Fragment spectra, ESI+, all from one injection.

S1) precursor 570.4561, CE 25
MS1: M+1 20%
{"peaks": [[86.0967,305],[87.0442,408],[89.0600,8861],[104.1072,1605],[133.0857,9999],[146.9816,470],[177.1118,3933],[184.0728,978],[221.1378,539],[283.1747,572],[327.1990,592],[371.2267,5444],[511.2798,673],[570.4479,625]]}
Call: Ion C29H64NO9+, likely [M+NH4]+ of C29H60O9; structure open. Class: Organooxygen compounds. Retention 121 s.
Peak formulas, by exact mass: 87.0442 = C4H7O2+; 89.0600 = C4H9O2+; 133.0857 = C6H13O3+; 177.1118 = C8H17O4+; 221.1378 = C10H21O5+; 283.1747 = C12H27O7+
Candidates for C29H60O9 [M+NH4]+, with the chance of each: CCCCCCCCCCCC(C)OCCOCCOCCOCCOCCOCCOCCOCCO, p=26%; CCCCCCCCCCCCCOCCOCCOCCOCCOCCOCCOCCOCCO, p=14%; CCCCCCCCCCC(CC)OCCOCCOCCOCCOCCOCCOCCOCCO (in silico), p=4%; CCCCCCC(CCCCCC)OCCOCCOCCOCCOCCOCCOCCOCCO (in silico), p=3%; none of these, p=53%

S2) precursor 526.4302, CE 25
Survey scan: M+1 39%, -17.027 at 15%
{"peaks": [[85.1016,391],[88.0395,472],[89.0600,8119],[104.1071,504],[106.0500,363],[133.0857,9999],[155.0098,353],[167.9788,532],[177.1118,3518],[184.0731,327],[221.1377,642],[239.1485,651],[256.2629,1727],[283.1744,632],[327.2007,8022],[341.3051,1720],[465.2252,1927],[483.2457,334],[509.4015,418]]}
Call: Ion C27H60NO8+, likely [M+NH4]+ of C27H56O8; structure open. Class: Organooxygen compounds. Retention 124 s.
Peak formulas, by exact mass: 239.1485 = C10H23O6+; 256.2629 = C16H34NO+; 283.1744 = C12H27O7+; 327.2007 = C14H31O8+ (C13H29N lost)
Candidates for C27H56O8 [M+NH4]+, with the chance of each: CCCCCCCCCCCCCOCCOCCOCCOCCOCCOCCOCCO, p=19%; CCCCCCCCCCCC(C)OCCOCCOCCOCCOCCOCCOCCO (in silico), p=10%; none of these, p=71%

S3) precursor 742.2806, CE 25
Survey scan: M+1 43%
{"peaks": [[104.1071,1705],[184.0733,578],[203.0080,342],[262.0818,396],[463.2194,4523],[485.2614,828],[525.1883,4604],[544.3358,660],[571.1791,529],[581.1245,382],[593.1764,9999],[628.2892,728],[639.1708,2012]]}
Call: No annotation. Retention 120 s.

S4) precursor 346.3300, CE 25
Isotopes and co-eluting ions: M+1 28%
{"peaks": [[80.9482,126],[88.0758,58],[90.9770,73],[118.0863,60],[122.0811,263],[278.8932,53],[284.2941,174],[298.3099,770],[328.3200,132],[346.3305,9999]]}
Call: The ion is C20H44NO3+. Class: Organonitrogen compounds. Retention 124 s.
Peak formulas, by exact mass: 88.0758 = C4H10NO+; 118.0863 = C5H12NO2+; 122.0811 = C4H12NO3+; 284.2941 = C18H38NO+ (C2H6O2 lost); 298.3099 = C19H40NO+ (CH4O2 lost); 346.3305 = C20H44NO3+ precursor
Candidates for C20H44NO3 [M]+, with the chance of each: CCCCCCCCCCCCCCCC[N+](O)(CCO)CCO (in silico), p=18%; none of these, p=82%

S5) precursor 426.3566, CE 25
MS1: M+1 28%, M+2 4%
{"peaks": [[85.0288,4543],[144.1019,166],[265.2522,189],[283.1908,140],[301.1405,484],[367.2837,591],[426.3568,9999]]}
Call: [M+H]+ of CAR 18:1, C25H47NO4; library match, given at the level the spectrum supports. Class: acylcarnitine. Retention 120 s.
Peak formulas, by exact mass: 85.0288 = C4H5O2+; 144.1019 = C7H14NO2+; 265.2522 = C18H33O+ (C7H15NO3 lost); 283.1908 = C16H27O4+ (C9H21N lost); 367.2837 = C22H39O4+ (C3H9N lost); 426.3568 = C25H48NO4+ precursor

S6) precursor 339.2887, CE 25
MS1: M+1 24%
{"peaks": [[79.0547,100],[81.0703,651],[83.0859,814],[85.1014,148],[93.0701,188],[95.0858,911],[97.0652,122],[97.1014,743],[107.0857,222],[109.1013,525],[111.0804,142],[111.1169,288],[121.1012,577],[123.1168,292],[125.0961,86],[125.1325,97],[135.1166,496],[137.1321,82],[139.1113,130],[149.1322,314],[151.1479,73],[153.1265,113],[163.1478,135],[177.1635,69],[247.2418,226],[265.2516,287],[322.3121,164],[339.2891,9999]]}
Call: The ion is C21H39O3+. Retention 121 s.
Peak formulas, by exact mass: 79.0547 = C6H7+; 81.0703 = C6H9+; 83.0859 = C6H11+; 85.1014 = C6H13+; 93.0701 = C7H9+; 95.0858 = C7H11+; 97.0652 = C6H9O+; 97.1014 = C7H13+; 107.0857 = C8H11+; 109.1013 = C8H13+; 111.0804 = C7H11O+; 111.1169 = C8H15+; 121.1012 = C9H13+; 123.1168 = C9H15+; 125.0961 = C8H13O+; 125.1325 = C9H17+; 135.1166 = C10H15+; 137.1321 = C10H17+; 139.1113 = C9H15O+; 149.1322 = C11H17+ (C10H22O3 lost); 151.1479 = C11H19+ (C10H20O3 lost); 163.1478 = C12H19+ (C9H20O3 lost); 177.1635 = C13H21+ (C8H18O3 lost); 247.2418 = C18H31+ (C3H8O3 lost); 339.2891 = C21H39O3+ precursor

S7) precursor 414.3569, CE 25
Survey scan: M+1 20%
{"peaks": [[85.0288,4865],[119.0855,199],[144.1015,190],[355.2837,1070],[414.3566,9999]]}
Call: Level 3: CAR 17:0 | C24H47NO4 | [M+H]+. Retention 122 s.
Peak formulas, by exact mass: 85.0288 = C4H5O2+; 119.0855 = C9H11+; 355.2837 = C21H39O4+ (C3H9N lost); 414.3566 = C24H48NO4+ precursor

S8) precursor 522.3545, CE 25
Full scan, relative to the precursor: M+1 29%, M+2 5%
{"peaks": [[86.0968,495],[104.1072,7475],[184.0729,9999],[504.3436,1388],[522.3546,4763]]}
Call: Level 3: LPC 18:1 | C26H52NO7P | [M+H]+. Retention 126 s.
Peak formulas, by exact mass: 86.0968 = C5H12N+; 104.1072 = C5H14NO+; 184.0729 = C5H15NO4P+; 522.3546 = C26H53NO7P+ precursor

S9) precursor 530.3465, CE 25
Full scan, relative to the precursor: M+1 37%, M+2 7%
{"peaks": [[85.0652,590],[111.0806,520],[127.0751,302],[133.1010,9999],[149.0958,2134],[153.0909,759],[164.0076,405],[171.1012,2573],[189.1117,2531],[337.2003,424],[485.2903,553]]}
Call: The ion is C31H48NO6+. Retention 121 s.
Peak formulas, by exact mass: 85.0652 = C5H9O+; 111.0806 = C7H11O+; 133.1010 = C10H13+; 149.0958 = C10H13O+; 153.0909 = C9H13O2+; 171.1012 = C9H15O3+; 189.1117 = C9H17O4+; 337.2003 = C19H29O5+ (C12H19NO lost); 485.2903 = C29H41O6+ (C2H7N lost)

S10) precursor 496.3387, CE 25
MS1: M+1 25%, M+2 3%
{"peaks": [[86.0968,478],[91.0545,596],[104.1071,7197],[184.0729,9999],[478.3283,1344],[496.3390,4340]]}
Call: Lipid: LPC 16:0 (C24H50NO7P, [M+H]+). Retention 122 s.
Peak formulas, by exact mass: 86.0968 = C5H12N+; 91.0545 = C7H7+; 104.1071 = C5H14NO+; 184.0729 = C5H15NO4P+; 478.3283 = C24H49NO6P+ (H2O lost); 496.3390 = C24H51NO7P+ precursor

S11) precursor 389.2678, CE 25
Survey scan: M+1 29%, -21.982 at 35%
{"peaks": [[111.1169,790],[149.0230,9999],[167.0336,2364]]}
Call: The ion is C24H37O4+. Class: Benzene and substituted derivatives. Retention 126 s.
Peak formulas, by exact mass: 111.1169 = C8H15+; 149.0230 = C8H5O3+; 167.0336 = C8H7O4+
Candidates for C24H36O4 [M+H]+, with the chance of each: 2-O-(2-cyclohexylethyl) 1-O-octyl benzene-1,2-dicarboxylate, CCCCCCCCOC(=O)c1ccccc1C(=O)OCCC1CCCCC1, p=8%; 2-O-(2-ethylcyclohexyl) 1-O-octyl benzene-1,2-dicarboxylate, CCCCCCCCOC(=O)c1ccccc1C(=O)OC1CCCCC1CC, p=6%; CCCCC(CC)COC(=O)c1ccccc1C(=O)OCCC1CCCCC1, p=6%; none of these, p=80%

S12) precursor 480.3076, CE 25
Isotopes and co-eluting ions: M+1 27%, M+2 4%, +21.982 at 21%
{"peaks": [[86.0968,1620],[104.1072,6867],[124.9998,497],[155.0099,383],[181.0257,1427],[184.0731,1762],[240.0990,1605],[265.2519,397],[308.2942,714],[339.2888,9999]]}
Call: The ion is C23H47NO7P+. Class: Glycerophospholipids. Retention 122 s.
Peak formulas, by exact mass: 86.0968 = C5H12N+; 104.1072 = C5H14NO+; 124.9998 = C2H6O4P+; 181.0257 = C5H10O5P+; 184.0731 = C5H15NO4P+; 240.0990 = C8H19NO5P+; 308.2942 = C20H38NO+ (C3H9O6P lost); 339.2888 = C21H39O3+ (C2H8NO4P lost)

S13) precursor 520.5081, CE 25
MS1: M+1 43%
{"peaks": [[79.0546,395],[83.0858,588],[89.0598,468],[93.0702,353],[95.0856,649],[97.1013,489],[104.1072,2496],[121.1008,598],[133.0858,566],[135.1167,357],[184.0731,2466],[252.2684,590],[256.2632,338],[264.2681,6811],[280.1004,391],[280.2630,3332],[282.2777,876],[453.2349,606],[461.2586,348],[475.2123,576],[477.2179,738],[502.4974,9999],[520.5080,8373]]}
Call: Head-group and chain ions give ceramide: Cer 18:1;O2/16:0, C34H67NO3, [M+H-H2O]+. Double-bond positions are not determined. Retention 125 s.
Peak formulas, by exact mass: 83.0858 = C6H11+; 95.0856 = C7H11+; 97.1013 = C7H13+; 121.1008 = C9H13+; 252.2684 = C17H34N+; 264.2681 = C18H34N+; 280.2630 = C18H34NO+; 502.4974 = C34H64NO+ (H2O lost); 520.5080 = C34H66NO2+ precursor

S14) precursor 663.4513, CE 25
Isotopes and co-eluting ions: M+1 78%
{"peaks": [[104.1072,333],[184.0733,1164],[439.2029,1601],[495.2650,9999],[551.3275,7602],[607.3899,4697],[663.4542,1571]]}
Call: Level 2: Tris(2,4-di-tert-butylphenyl)phosphate | C42H63O4P | [M+H]+ | CC(C)(C)c1ccc(OP(=O)(Oc2ccc(C(C)(C)C)cc2C(C)(C)C)Oc2ccc(C(C)(C)C)cc2C(C)(C)C)c(C(C)(C)C)c1. Retention 123 s.
Peak formulas, by exact mass: 439.2029 = C26H32O4P+; 495.2650 = C30H40O4P+ (C12H24 lost); 551.3275 = C34H48O4P+ (C8H16 lost); 607.3899 = C38H56O4P+ (C4H8 lost); 663.4542 = C42H64O4P+ precursor

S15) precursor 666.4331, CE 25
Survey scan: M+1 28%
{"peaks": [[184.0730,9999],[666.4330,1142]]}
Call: The ion is C33H65NO10P+. Class: Glycerophospholipids. Retention 123 s.
Peak formulas, by exact mass: 184.0730 = C5H15NO4P+; 666.4330 = C33H65NO10P+ precursor

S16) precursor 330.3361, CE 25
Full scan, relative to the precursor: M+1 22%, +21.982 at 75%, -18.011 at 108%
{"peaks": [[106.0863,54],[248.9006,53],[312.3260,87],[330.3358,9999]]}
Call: The ion is C20H44NO2+. Retention 124 s.
Peak formulas, by exact mass: 106.0863 = C4H12NO2+; 312.3260 = C20H42NO+ (H2O lost); 330.3358 = C20H44NO2+ precursor

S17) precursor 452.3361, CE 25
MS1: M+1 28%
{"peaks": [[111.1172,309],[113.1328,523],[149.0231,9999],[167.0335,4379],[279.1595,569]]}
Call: Ion C26H46NO5+, likely [M+NH4]+ of C26H42O5; structure open. Class: Benzene and substituted derivatives. Retention 121 s.
Peak formulas, by exact mass: 113.1328 = C8H17+; 149.0231 = C8H5O3+; 167.0335 = C8H7O4+; 279.1595 = C16H23O4+ (C10H23NO lost)

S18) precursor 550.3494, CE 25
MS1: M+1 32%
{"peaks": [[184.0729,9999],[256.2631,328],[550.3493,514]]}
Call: The ion is C27H53NO8P+. Class: Glycerophospholipids. Retention 121 s.
Peak formulas, by exact mass: 184.0729 = C5H15NO4P+; 550.3493 = C27H53NO8P+ precursor

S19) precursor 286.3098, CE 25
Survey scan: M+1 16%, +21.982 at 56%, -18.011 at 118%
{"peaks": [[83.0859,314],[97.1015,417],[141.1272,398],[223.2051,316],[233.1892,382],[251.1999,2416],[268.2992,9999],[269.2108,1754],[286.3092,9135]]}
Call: Ion C18H40NO+, likely [M+H]+ of C18H39NO; structure open. Retention 125 s.
Peak formulas, by exact mass: 97.1015 = C7H13+ (C11H27NO lost); 268.2992 = C18H38N+ (H2O lost); 286.3092 = C18H40NO+ precursor

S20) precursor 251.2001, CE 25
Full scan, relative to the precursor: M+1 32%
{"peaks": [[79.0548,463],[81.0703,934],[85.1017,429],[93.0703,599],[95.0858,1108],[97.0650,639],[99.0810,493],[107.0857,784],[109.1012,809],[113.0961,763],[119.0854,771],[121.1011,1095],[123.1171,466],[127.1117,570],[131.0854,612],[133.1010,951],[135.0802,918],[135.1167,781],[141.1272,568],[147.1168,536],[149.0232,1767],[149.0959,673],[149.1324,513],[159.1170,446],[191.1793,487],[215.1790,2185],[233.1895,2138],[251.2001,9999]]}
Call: The ion is C16H27O2+. Retention 123 s.
Peak formulas, by exact mass: 79.0548 = C6H7+ (C10H20O2 lost); 81.0703 = C6H9+ (C10H18O2 lost); 85.1017 = C6H13+ (C10H14O2 lost); 93.0703 = C7H9+ (C9H18O2 lost); 95.0858 = C7H11+ (C9H16O2 lost); 97.0650 = C6H9O+ (C10H18O lost); 99.0810 = C6H11O+ (C10H16O lost); 107.0857 = C8H11+ (C8H16O2 lost); 109.1012 = C8H13+ (C8H14O2 lost); 113.0961 = C7H13O+ (C9H14O lost); 119.0854 = C9H11+ (C7H16O2 lost); 121.1011 = C9H13+ (C7H14O2 lost); 123.1171 = C9H15+ (C7H12O2 lost); 127.1117 = C8H15O+ (C8H12O lost); 131.0854 = C10H11+ (C6H16O2 lost); 133.1010 = C10H13+ (C6H14O2 lost); 135.0802 = C9H11O+ (C7H16O lost); 135.1167 = C10H15+ (C6H12O2 lost); 141.1272 = C9H17O+ (C7H10O lost); 147.1168 = C11H15+ (C5H12O2 lost); 149.0959 = C10H13O+ (C6H14O lost); 149.1324 = C11H17+ (C5H10O2 lost); 191.1793 = C14H23+ (C2H4O2 lost); 215.1790 = C16H23+ (2 H2O lost); 233.1895 = C16H25O+ (H2O lost); 251.2001 = C16H27O2+ precursor

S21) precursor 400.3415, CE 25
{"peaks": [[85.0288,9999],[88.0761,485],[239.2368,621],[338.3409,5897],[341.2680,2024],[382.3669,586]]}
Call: The ion is C23H46NO4+. Class: Fatty Acyls. Retention 121 s.
Peak formulas, by exact mass: 85.0288 = C4H5O2+; 88.0761 = C4H10NO+; 239.2368 = C16H31O+ (C7H15NO3 lost); 341.2680 = C20H37O4+ (C3H9N lost)

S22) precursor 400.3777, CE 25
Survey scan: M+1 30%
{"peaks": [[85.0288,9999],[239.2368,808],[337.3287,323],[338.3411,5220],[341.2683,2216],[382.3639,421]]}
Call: Unknown. Retention 122 s.

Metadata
Species: Homo sapiens
Mass spectrometer: ABI Sciex 6600 TripleTOF
Material: Cultured cells
Strain: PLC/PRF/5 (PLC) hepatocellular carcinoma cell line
Genotype: wild type
This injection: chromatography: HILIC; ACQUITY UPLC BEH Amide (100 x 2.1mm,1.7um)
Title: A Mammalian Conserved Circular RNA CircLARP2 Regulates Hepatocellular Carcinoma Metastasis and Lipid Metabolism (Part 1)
